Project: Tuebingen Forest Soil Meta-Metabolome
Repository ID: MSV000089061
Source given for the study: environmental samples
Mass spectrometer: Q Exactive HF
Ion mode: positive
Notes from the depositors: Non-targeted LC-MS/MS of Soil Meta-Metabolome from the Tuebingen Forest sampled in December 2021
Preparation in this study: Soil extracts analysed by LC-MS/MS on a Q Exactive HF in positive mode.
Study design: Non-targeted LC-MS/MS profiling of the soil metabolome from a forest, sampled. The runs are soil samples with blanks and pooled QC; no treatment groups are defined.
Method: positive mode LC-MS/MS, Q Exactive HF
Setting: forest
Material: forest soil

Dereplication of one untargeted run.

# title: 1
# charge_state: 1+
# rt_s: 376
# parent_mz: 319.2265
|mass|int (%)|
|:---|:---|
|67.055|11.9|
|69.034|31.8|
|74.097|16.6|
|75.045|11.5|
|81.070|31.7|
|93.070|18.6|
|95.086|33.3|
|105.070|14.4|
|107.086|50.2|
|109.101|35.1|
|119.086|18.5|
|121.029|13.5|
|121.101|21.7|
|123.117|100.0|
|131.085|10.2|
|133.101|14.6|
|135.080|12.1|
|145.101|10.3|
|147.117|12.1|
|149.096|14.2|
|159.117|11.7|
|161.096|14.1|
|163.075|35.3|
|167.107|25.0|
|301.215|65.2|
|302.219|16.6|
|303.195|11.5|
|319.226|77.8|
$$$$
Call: C20H31O3+; most likely C20H30O3 as [M+H]+. No structure assigned.

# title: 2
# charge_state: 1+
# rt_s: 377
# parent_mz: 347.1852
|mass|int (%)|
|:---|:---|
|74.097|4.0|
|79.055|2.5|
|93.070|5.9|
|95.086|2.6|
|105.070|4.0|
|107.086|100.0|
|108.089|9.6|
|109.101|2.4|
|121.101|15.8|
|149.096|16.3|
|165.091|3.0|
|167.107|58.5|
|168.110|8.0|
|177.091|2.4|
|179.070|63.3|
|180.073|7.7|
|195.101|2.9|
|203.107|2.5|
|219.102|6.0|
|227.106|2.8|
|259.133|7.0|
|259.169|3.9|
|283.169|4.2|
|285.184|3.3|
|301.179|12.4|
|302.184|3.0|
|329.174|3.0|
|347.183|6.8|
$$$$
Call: C20H27O5+; most likely C20H26O5 as [M+H]+. No structure assigned.

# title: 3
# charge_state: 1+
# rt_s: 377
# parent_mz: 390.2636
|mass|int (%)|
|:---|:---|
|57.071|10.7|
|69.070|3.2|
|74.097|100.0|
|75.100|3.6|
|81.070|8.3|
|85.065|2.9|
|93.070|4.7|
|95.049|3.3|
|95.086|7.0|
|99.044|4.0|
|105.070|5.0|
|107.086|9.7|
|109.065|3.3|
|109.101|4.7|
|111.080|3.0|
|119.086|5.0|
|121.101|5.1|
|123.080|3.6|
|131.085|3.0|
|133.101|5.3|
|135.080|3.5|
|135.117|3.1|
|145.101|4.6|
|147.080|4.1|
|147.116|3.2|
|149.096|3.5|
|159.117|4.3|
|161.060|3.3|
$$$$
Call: Ion formula C23H36NO4+; adduct and structure open.

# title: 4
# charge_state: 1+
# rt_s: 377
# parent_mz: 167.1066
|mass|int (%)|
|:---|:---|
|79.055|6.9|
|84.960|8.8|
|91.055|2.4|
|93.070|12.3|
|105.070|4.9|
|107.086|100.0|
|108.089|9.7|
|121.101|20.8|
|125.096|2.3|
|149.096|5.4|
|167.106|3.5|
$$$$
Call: Ion formula C10H15O2+; adduct and structure open.

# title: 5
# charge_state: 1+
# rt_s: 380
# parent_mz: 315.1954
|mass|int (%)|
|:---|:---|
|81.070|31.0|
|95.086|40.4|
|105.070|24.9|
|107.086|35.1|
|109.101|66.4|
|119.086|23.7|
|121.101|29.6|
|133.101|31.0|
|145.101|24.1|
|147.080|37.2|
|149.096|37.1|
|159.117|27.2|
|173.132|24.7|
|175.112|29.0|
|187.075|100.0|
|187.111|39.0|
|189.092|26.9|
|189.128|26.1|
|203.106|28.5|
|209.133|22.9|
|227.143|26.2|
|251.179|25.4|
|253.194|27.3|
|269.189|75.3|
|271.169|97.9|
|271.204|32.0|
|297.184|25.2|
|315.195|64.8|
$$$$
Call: Ion formula C20H27O3+; adduct and structure open.

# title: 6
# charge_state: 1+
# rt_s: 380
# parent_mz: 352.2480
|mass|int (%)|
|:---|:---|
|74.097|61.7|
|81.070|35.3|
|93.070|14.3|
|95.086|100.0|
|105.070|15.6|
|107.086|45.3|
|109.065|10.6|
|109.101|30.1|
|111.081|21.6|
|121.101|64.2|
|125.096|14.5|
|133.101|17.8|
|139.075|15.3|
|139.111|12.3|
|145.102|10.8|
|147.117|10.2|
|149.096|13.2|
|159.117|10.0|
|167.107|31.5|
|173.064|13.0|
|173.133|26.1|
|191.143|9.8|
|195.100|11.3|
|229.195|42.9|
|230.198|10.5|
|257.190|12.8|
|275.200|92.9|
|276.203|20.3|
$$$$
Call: Ion formula C20H34NO4+; adduct and structure open.

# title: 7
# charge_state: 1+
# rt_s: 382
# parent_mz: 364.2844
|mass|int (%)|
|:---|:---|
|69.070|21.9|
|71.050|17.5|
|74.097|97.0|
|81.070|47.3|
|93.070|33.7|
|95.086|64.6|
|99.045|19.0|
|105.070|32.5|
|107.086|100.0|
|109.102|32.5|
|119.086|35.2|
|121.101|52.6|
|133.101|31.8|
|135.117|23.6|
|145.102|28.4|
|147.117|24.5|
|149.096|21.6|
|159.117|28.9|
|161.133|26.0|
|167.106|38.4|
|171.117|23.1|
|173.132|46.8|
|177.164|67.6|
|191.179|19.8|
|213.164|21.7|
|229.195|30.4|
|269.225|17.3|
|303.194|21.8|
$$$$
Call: Ion formula C22H38NO3+; adduct and structure open.

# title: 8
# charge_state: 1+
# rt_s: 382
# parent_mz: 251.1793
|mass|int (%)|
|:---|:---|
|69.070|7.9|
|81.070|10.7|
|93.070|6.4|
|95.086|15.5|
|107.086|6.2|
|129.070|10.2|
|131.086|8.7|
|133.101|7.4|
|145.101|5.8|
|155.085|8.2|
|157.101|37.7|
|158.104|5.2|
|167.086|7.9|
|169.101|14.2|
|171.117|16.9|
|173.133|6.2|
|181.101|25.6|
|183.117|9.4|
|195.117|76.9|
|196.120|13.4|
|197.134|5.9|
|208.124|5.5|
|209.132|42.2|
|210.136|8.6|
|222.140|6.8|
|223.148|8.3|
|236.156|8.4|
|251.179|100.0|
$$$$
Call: Ion formula C19H23+; adduct and structure open.

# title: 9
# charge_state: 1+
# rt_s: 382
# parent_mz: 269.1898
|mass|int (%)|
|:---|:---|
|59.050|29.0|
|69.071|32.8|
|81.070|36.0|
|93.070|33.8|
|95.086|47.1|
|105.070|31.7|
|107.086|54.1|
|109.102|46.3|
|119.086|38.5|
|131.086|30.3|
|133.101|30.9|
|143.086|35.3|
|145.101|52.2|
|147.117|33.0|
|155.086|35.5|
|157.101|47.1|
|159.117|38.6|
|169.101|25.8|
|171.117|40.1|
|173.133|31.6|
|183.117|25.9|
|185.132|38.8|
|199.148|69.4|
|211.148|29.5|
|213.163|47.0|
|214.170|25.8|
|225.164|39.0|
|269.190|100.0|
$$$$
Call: Ion formula C19H25O+; adduct and structure open.

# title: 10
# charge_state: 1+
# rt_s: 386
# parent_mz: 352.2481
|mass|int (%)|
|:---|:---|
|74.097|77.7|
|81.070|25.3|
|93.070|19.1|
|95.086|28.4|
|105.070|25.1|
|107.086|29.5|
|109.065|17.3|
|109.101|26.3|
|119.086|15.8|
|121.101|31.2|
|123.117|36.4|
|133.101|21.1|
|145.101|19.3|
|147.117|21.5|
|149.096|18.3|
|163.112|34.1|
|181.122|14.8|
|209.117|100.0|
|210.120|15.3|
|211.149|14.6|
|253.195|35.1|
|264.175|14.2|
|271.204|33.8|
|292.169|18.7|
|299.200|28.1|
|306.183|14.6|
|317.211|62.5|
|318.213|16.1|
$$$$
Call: Ion formula C20H34NO4+; adduct and structure open.

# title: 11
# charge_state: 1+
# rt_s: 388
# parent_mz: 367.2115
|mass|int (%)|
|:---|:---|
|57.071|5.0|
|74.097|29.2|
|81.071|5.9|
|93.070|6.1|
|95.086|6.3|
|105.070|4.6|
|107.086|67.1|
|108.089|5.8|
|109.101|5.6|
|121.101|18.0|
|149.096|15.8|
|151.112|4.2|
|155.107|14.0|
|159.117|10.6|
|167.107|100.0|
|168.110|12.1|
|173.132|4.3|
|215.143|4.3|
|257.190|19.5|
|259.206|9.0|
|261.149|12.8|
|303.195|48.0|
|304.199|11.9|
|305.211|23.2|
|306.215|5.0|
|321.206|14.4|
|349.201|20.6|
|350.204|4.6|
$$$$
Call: C20H31O6+; most likely C20H30O6 as [M+H]+. No structure assigned.

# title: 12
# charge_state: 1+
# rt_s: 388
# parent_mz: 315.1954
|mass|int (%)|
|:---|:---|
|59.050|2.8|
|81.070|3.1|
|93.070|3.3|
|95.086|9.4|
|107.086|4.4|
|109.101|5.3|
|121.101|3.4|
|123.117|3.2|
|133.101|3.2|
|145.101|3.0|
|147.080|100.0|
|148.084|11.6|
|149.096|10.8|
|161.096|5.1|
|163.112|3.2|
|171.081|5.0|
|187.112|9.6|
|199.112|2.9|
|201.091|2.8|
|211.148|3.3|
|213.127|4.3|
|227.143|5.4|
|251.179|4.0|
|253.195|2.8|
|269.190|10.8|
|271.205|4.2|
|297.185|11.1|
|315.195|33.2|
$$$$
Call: Ion formula C20H27O3+; adduct and structure open.
